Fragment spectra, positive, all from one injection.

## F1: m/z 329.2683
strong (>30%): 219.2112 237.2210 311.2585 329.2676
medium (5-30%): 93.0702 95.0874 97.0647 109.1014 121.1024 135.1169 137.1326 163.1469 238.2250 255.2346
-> The ion is C19H37O4+. Estimated probability 1.00. Retention time: 7.0 min.
Assigned peaks: 329.2676 C19H37O4+ precursor | 311.2585 C19H35O3+ (H2O lost) | 237.2210 C16H29O+ (C3H8O3 lost) | 219.2112 C16H27+ | 163.1469 C12H19+ | 137.1326 C10H17+ | 135.1169 C10H15+ | 121.1024 C9H13+ | 109.1014 C8H13+ | 97.0647 C6H9O+ | 93.0702 C7H9+

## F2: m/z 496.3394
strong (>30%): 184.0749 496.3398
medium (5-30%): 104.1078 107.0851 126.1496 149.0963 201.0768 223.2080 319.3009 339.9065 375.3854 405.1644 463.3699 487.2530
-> Fragments are those of a lysophosphatidylcholine. Mass fits LPC 16:0, C24H50NO7P, as [M+H]+. Retention time: 6.0 min.
Assigned peaks: 496.3398 C24H51NO7P+ precursor | 319.3009 C22H39O+ | 184.0749 C12H10NO+ | 149.0963 C10H13O+ | 107.0851 C8H11+ | 104.1078 C5H14NO+

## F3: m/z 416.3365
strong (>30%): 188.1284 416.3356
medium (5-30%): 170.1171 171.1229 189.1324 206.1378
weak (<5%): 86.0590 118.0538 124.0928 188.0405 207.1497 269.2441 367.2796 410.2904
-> The ion is C21H47NNaO5+. This ion alone may not settle the call. Estimated probability 0.96. Retention time: 7.2 min.
Assigned peaks: 416.3356 C21H47NNaO5+ precursor | 206.1378 C9H20NO4+ | 188.1284 C9H18NO3+ | 170.1171 C9H16NO2+

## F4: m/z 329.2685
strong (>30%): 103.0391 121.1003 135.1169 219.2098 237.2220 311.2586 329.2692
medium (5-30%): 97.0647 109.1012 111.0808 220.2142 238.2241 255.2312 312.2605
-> The ion is C19H37O4+. Estimated probability 1.00. Retention time: 6.9 min.
Assigned peaks: 329.2692 C19H37O4+ precursor | 311.2586 C19H35O3+ (H2O lost) | 255.2312 C16H31O2+ (C3H6O2 lost) | 237.2220 C16H29O+ (C3H8O3 lost) | 219.2098 C16H27+ | 135.1169 C10H15+ | 121.1003 C9H13+ | 111.0808 C7H11O+ | 109.1012 C8H13+ | 103.0391 C4H7O3+ | 97.0647 C6H9O+

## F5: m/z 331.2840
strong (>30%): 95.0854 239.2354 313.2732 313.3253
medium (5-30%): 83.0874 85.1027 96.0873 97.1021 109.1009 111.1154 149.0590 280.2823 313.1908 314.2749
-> The ion is C19H39O4+. Estimated probability 0.99. Retention time: 7.5 min.
Assigned peaks: 313.2732 C19H37O3+ (H2O lost) | 239.2354 C16H31O+ (C3H8O3 lost) | 111.1154 C8H15+ | 109.1009 C8H13+ | 97.1021 C7H13+ | 95.0854 C7H11+

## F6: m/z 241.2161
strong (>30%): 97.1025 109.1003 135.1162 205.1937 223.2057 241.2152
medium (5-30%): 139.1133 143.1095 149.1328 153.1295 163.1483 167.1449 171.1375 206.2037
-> The ion is C15H29O2+. Estimated probability 0.99. Retention time: 7.1 min.
Assigned peaks: 241.2152 C15H29O2+ precursor | 223.2057 C15H27O+ (H2O lost) | 205.1937 C15H25+ (2 H2O lost) | 171.1375 C10H19O2+ (C5H10 lost) | 163.1483 C12H19+ (C3H10O2 lost) | 109.1003 C8H13+ | 97.1025 C7H13+

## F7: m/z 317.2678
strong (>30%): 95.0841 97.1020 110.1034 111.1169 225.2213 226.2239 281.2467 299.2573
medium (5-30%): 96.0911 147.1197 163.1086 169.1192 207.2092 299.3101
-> The ion is C18H37O4+. Estimated probability 0.97. Retention time: 7.0 min.
Assigned peaks: 299.2573 C18H35O3+ (H2O lost) | 281.2467 C18H33O2+ (2 H2O lost) | 225.2213 C15H29O+ (C3H8O3 lost) | 207.2092 C15H27+ | 111.1169 C8H15+ | 97.1020 C7H13+ | 95.0841 C7H11+

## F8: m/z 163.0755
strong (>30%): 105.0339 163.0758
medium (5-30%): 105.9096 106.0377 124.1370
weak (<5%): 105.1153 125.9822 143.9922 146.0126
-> Ion C10H11O2+, likely [M+H]+ of C10H10O2; structure open. Estimated probability 0.95. Retention time: 6.3 min.
Assigned peaks: 163.0758 C10H11O2+ precursor | 105.0339 C7H5O+ (C3H6O lost)
Structure candidates for C10H10O2 [M+H]+, most likely first: Benzoylacetone, CC(=O)CC(=O)c1ccccc1 0.41 | Allyl benzoate, C=CCOC(=O)c1ccccc1 0.10 | 1-(7-methoxycyclohepta-1,3,4,6-tetraen-1-yl)ethanone, COC1=CC=C=CC=C1C(C)=O 0.09 | something else 0.40

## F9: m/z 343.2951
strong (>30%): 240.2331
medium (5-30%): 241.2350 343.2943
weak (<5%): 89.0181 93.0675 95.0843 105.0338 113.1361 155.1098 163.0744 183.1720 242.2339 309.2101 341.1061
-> The ion is C19H39N2O3+. Estimated probability 1.00. Retention time: 4.7 min.
Assigned peaks: 343.2943 C19H39N2O3+ precursor | 240.2331 C15H30NO+

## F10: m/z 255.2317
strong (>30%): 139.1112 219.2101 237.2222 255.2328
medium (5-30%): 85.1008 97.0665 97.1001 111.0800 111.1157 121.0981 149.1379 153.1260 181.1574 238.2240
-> The ion is C16H31O2+. Estimated probability 1.00. Retention time: 7.4 min.
Assigned peaks: 255.2328 C16H31O2+ precursor | 237.2222 C16H29O+ (H2O lost) | 219.2101 C16H27+ (2 H2O lost) | 181.1574 C12H21O+ (C4H10O lost) | 153.1260 C10H17O+ | 139.1112 C9H15O+ | 111.1157 C8H15+ | 111.0800 C7H11O+ | 97.1001 C7H13+ | 85.1008 C6H13+

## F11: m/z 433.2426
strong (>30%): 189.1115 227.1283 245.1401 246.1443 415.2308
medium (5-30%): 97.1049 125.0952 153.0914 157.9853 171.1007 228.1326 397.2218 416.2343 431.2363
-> Ion formula probably C21H37O9+. Retention time: 4.4 min.
Assigned peaks: 415.2308 C21H35O8+ (H2O lost) | 397.2218 C21H33O7+ (2 H2O lost) | 245.1401 C12H21O5+ | 227.1283 C12H19O4+ | 189.1115 C9H17O4+ | 171.1007 C9H15O3+ | 153.0914 C9H13O2+ | 125.0952 C8H13O+

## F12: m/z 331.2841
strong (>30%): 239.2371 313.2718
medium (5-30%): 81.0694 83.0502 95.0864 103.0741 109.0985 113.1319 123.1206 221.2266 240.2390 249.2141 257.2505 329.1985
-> Level 3: C19H38O4 | [M+H]+ | MG 16:0 or isomer. The isomer Ceratodictyol fits about as well. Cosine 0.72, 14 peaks. Retention time: 7.4 min.
Assigned peaks: 313.2718 C19H37O3+ (H2O lost) | 239.2371 C16H31O+ (C3H8O3 lost) | 221.2266 C16H29+ | 95.0864 C7H11+ | 81.0694 C6H9+

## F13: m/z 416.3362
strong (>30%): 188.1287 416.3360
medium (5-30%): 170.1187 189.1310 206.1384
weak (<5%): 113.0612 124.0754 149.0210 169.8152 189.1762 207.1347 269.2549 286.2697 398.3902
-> The ion is C21H47NNaO5+. This ion alone may not settle the call. Estimated probability 0.94. Retention time: 7.2 min.
Assigned peaks: 416.3360 C21H47NNaO5+ precursor | 206.1384 C9H20NO4+ | 188.1287 C9H18NO3+ | 170.1187 C9H16NO2+ | 124.0754 C7H10NO+

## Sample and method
Organism: Homo sapiens
Mass spectrometer: maXis
Study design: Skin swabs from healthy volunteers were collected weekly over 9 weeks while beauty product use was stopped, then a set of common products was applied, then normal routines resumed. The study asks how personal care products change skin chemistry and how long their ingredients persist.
Sample: time: week 5.5; treatment: common beauty products applied; clinical group: healthy; method: C18 positive ESI, maXis Q-TOF; material: skin swab, Face
Project: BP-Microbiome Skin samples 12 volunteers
